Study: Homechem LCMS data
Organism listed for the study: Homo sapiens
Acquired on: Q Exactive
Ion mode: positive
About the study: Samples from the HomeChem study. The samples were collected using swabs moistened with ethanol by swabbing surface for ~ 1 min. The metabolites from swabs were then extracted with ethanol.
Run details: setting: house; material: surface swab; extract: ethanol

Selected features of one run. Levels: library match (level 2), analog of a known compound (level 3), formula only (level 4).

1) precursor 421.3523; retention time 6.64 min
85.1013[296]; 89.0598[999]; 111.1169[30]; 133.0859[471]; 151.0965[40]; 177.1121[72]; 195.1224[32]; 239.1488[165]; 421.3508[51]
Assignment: Level 3: related to the [M+H]+ ion of Laureth-5, CCCCCCCCCCCCOCCOCCOCCOCCOCCO, with +CH2 (+14.0157 Da). Formula C23H48O6, [M+H]+. Reads as one more CH2 (methylated form or homolog). The link is tentative.
Assigned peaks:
421.3508 C23H49O6+ precursor
239.1488 C10H23O6+ loss of C13H26
195.1224 C8H19O5+
151.0965 C6H15O4+
111.1169 C8H15+
85.1013 C6H13+

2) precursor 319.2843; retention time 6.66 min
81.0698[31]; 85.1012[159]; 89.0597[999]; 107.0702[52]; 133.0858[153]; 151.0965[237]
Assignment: Level 3: C18H38O4 | [M+H]+ | Triethylene Glycol Monododecyl Ether or isomer | CCCCCCCCCCCCOCCOCCOCCO Branching and double-bond position are not determined by this spectrum.
Assigned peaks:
151.0965 C6H15O4+ loss of C12H24
107.0702 C4H11O3+
85.1012 C6H13+

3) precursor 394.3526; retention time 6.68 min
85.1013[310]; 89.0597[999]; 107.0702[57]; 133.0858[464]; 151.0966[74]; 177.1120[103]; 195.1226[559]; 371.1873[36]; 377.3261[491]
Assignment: Ion C21H48NO5+, likely [M+NH4]+ of C21H44O5; structure open. Likely class: Organooxygen compounds. Confidence 0.99.
Structure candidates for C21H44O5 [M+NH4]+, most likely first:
2-[2-[2-(2-tridecoxyethoxy)ethoxy]ethoxy]ethanol, CCCCCCCCCCCCCOCCOCCOCCOCCO 0.39
2-[2-[2-[2-(11-methyldodecoxy)ethoxy]ethoxy]ethoxy]ethanol, CC(C)CCCCCCCCCCOCCOCCOCCOCCO 0.11
CCCCCCCCCC(C)CCOCCOCCOCCOCCO (in silico) 0.03
not listed 0.47
Assigned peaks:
377.3261 C21H45O5+ loss of NH3
195.1226 C8H19O5+ loss of C13H29N
151.0966 C6H15O4+
107.0702 C4H11O3+
85.1013 C6H13+

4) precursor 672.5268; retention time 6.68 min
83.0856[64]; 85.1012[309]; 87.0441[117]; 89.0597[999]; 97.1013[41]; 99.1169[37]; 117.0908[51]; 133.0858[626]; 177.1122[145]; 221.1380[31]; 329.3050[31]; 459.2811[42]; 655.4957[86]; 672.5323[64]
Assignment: Ion C34H74NO11+, likely [M+NH4]+ of C34H70O11; structure open. Likely class: Organooxygen compounds. Confidence 0.99.
Structure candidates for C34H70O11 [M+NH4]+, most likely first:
CCCCCCCCCCCCCCOCCOCCOCCOCCOCCOCCOCCOCCOCCOCCO 0.50
not listed 0.50
Assigned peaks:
672.5323 C34H74NO11+ precursor
459.2811 C20H43O11+
177.1122 C8H17O4+
133.0858 C6H13O3+
117.0908 C6H13O2+
97.1013 C7H13+
89.0597 C4H9O2+
87.0441 C4H7O2+
85.1012 C6H13+
83.0856 C6H11+

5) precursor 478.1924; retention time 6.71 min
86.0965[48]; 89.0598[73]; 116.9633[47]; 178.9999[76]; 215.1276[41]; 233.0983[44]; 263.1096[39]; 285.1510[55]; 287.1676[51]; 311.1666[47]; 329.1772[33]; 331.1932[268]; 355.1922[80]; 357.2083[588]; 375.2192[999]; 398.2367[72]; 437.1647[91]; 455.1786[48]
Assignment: Not annotated.

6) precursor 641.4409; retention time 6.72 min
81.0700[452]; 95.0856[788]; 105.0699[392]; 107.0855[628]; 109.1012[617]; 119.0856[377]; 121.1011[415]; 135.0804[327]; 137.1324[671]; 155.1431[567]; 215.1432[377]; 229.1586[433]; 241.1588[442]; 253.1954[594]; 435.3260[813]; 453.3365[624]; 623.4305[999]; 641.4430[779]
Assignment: Composition C39H61O7+; not identified further. Confidence 0.95.
Assigned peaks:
641.4430 C39H61O7+ precursor
623.4305 C39H59O6+ loss of H2O
453.3365 C30H45O3+ loss of C9H16O4
435.3260 C30H43O2+
253.1954 C19H25+
241.1588 C17H21O+
229.1586 C16H21O+
215.1432 C15H19O+
155.1431 C10H19O+
137.1324 C10H17+
135.0804 C9H11O+
121.1011 C9H13+
119.0856 C9H11+
109.1012 C8H13+
107.0855 C8H11+
105.0699 C8H9+
95.0856 C7H11+
81.0700 C6H9+

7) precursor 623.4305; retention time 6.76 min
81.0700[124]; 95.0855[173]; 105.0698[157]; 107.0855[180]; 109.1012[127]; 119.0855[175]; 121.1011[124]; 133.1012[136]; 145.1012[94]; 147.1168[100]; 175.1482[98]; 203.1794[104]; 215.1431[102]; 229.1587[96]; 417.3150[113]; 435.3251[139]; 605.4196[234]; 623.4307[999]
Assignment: Composition C39H59O6+; not identified further. Confidence 0.96.
Assigned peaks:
623.4307 C39H59O6+ precursor
605.4196 C39H57O5+ loss of H2O
435.3251 C30H43O2+ loss of C9H16O4
417.3150 C30H41O+
229.1587 C16H21O+
215.1431 C15H19O+
203.1794 C15H23+
175.1482 C13H19+
147.1168 C11H15+
145.1012 C11H13+
133.1012 C10H13+
121.1011 C9H13+
119.0855 C9H11+
109.1012 C8H13+
107.0855 C8H11+
105.0698 C8H9+
95.0855 C7H11+
81.0700 C6H9+

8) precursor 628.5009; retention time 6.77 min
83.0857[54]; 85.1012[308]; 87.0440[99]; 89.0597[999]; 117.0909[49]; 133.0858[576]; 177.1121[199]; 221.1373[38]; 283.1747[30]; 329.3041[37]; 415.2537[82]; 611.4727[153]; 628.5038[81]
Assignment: Level 3: related to the [M+NH4]+ ion of Polidocanol, CCCCCCCCCCCCOCCOCCOCCOCCOCCOCCOCCOCCOCCO, with +C2H4 (+28.0313 Da). Likely C32H66O10, observed as [M+NH4]+. Reads as C2H4 more (chain two carbons longer, or two methyls). The scaffold is a hypothesis.
Assigned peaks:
628.5038 C32H70NO10+ precursor
611.4727 C32H67O10+ loss of NH3
415.2537 C18H39O10+
329.3041 C20H41O3+
283.1747 C12H27O7+
177.1121 C8H17O4+
133.0858 C6H13O3+
117.0909 C6H13O2+
89.0597 C4H9O2+
87.0440 C4H7O2+
85.1012 C6H13+
83.0857 C6H11+

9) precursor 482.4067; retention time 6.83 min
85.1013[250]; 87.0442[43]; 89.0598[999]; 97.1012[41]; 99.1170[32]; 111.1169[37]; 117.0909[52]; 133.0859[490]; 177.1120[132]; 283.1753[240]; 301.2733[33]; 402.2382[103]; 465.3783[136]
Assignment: Ion C25H56NO7+, likely [M+NH4]+ of C25H52O7; structure open. Likely class: Organooxygen compounds. Confidence 0.97.
Structure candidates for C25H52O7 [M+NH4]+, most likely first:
CCCCCCCCCCCCCOCCOCCOCCOCCOCCOCCO 0.30
CC(C)CCCCCCCCCCOCCOCCOCCOCCOCCOCCO 0.09
not listed 0.61
Assigned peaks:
465.3783 C25H53O7+ loss of NH3
283.1753 C12H27O7+ loss of C13H29N
117.0909 C6H13O2+
97.1012 C7H13+
87.0442 C4H7O2+
85.1013 C6H13+

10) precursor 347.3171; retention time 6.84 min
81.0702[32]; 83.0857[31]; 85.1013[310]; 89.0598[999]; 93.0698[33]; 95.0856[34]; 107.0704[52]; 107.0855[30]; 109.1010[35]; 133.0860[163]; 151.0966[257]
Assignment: Composition C20H43O4+; not identified further. Confidence 1.00.
Assigned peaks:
151.0966 C6H15O4+ loss of C14H28
107.0704 C4H11O3+
85.1013 C6H13+

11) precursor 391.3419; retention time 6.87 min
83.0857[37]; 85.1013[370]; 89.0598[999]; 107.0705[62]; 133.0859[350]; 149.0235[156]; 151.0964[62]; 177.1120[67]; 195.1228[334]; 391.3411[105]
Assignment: Composition C22H47O5+; not identified further. Likely class: Organooxygen compounds. Confidence 1.00.
Assigned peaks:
391.3411 C22H47O5+ precursor
195.1228 C8H19O5+ loss of C14H28
151.0964 C6H15O4+
107.0705 C4H11O3+
85.1013 C6H13+

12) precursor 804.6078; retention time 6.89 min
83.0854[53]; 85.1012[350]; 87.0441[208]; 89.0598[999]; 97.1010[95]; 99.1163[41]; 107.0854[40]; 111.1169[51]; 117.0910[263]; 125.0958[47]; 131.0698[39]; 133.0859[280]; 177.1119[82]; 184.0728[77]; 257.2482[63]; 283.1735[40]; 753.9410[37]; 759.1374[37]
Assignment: Ion C40H86NO14+, likely [M+NH4]+ of C40H82O14; structure open. Likely class: Organooxygen compounds. Confidence 0.91.
Structure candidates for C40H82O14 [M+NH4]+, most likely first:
CCCCCCCCCCCCCCOCCOCCOCCOCCOCCOCCOCCOCCOCCOCCOCCOCCOCCO 0.49
not listed 0.51
Assigned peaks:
257.2482 C16H33O2+
177.1119 C8H17O4+
133.0859 C6H13O3+
125.0958 C8H13O+
117.0910 C6H13O2+
111.1169 C8H15+
99.1163 C7H15+
97.1010 C7H13+
89.0598 C4H9O2+
87.0441 C4H7O2+
85.1012 C6H13+
83.0854 C6H11+

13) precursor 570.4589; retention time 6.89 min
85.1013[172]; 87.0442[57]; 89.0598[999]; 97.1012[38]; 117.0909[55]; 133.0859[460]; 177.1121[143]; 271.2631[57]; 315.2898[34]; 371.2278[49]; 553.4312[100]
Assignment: Level 3: related to the [M+NH4]+ ion of Polidocanol, CCCCCCCCCCCCOCCOCCOCCOCCOCCOCCOCCOCCOCCO, with -CH2O (-30.0106 Da). Ion C29H64NO9+, neutral C29H60O9. The formula is firmer than the structure.
Assigned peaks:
553.4312 C29H61O9+ loss of NH3
371.2278 C16H35O9+ loss of C13H29N
271.2631 C17H35O2+
177.1121 C8H17O4+
133.0859 C6H13O3+
117.0909 C6H13O2+
97.1012 C7H13+
89.0598 C4H9O2+
87.0442 C4H7O2+
85.1013 C6H13+

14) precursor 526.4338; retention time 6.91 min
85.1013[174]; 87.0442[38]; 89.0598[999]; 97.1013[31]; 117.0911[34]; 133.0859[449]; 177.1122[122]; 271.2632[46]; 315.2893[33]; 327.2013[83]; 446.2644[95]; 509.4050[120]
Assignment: Ion C27H60NO8+, likely [M+NH4]+ of C27H56O8; structure open. Likely class: Organooxygen compounds. Confidence 0.96.
Structure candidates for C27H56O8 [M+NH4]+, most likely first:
CCCCCCCCCCCCCOCCOCCOCCOCCOCCOCCOCCO 0.19
CCCCCCCCCCCC(C)OCCOCCOCCOCCOCCOCCOCCO (in silico) 0.10
not listed 0.71
Assigned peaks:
509.4050 C27H57O8+ loss of NH3
327.2013 C14H31O8+ loss of C13H29N
271.2632 C17H35O2+
85.1013 C6H13+

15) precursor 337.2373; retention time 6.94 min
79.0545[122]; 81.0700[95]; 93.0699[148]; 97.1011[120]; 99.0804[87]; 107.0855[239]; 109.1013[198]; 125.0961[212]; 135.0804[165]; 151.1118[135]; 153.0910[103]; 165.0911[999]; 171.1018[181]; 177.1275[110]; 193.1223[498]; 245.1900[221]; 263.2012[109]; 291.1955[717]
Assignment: Composition C20H33O4+; not identified further. Confidence 1.00.
Assigned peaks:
291.1955 C18H27O3+ loss of C2H6O
263.2012 C17H27O2+ loss of C3H6O2
245.1900 C17H25O+ loss of C3H8O3
193.1223 C12H17O2+ loss of C8H16O2
177.1275 C12H17O+ loss of C8H16O3
171.1018 C9H15O3+ loss of C11H18O
165.0911 C10H13O2+ loss of C10H20O2
153.0910 C9H13O2+ loss of C11H20O2
151.1118 C10H15O+ loss of C10H18O3
135.0804 C9H11O+
125.0961 C8H13O+
109.1013 C8H13+
107.0855 C8H11+
99.0804 C6H11O+
97.1011 C7H13+
93.0699 C7H9+
81.0700 C6H9+
79.0545 C6H7+

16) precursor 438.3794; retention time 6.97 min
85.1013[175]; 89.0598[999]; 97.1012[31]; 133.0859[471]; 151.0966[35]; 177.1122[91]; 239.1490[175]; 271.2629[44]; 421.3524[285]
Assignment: Ion C23H52NO6+, likely [M+NH4]+ of C23H48O6; structure open. Confidence 0.99.
Structure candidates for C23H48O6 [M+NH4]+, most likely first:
2-[2-[2-[2-(2-tridecoxyethoxy)ethoxy]ethoxy]ethoxy]ethanol, CCCCCCCCCCCCCOCCOCCOCCOCCOCCO 0.30
not listed 0.70
Assigned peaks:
421.3524 C23H49O6+ loss of NH3
239.1490 C10H23O6+ loss of C13H29N
85.1013 C6H13+

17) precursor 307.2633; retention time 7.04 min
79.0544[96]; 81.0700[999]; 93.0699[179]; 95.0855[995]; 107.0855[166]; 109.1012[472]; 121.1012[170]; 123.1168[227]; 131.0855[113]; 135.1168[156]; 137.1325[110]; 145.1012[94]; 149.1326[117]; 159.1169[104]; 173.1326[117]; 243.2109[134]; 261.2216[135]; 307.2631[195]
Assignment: Composition C20H35O2+; not identified further. Likely class: Fatty Acyls. May be an in-source fragment. Confidence 1.00.
Assigned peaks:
307.2631 C20H35O2+ precursor
261.2216 C18H29O+ loss of C2H6O
243.2109 C18H27+ loss of C2H8O2
159.1169 C12H15+ loss of C8H20O2
149.1326 C11H17+ loss of C9H18O2
145.1012 C11H13+ loss of C9H22O2
137.1325 C10H17+ loss of C10H18O2
135.1168 C10H15+ loss of C10H20O2
131.0855 C10H11+ loss of C10H24O2
123.1168 C9H15+ loss of C11H20O2
121.1012 C9H13+ loss of C11H22O2
109.1012 C8H13+ loss of C12H22O2
107.0855 C8H11+
95.0855 C7H11+
93.0699 C7H9+
81.0700 C6H9+
79.0544 C6H7+

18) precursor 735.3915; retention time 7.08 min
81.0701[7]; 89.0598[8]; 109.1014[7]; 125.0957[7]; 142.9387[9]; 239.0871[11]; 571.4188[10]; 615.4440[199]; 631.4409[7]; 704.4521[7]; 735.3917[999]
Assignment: No annotation.

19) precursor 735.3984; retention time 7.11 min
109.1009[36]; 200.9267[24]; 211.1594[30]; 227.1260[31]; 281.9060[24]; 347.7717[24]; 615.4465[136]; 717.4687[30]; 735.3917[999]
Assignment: Unassigned.

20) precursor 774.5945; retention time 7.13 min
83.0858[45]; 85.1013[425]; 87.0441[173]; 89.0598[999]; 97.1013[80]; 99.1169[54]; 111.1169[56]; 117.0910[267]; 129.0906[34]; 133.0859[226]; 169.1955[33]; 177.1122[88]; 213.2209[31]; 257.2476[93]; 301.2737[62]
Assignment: Ion C39H84NO13+, likely [M+NH4]+ of C39H80O13; structure open. Likely class: Organooxygen compounds. Confidence 0.96.
Structure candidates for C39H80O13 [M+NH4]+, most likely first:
CCCCCCCCCCCCCCCOCCOCCOCCOCCOCCOCCOCCOCCOCCOCCOCCOCCO 0.49
not listed 0.51
Assigned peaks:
301.2737 C18H37O3+
257.2476 C16H33O2+
177.1122 C8H17O4+
133.0859 C6H13O3+
117.0910 C6H13O2+
111.1169 C8H15+
99.1169 C7H15+
97.1013 C7H13+
89.0598 C4H9O2+
87.0441 C4H7O2+
85.1013 C6H13+
83.0858 C6H11+
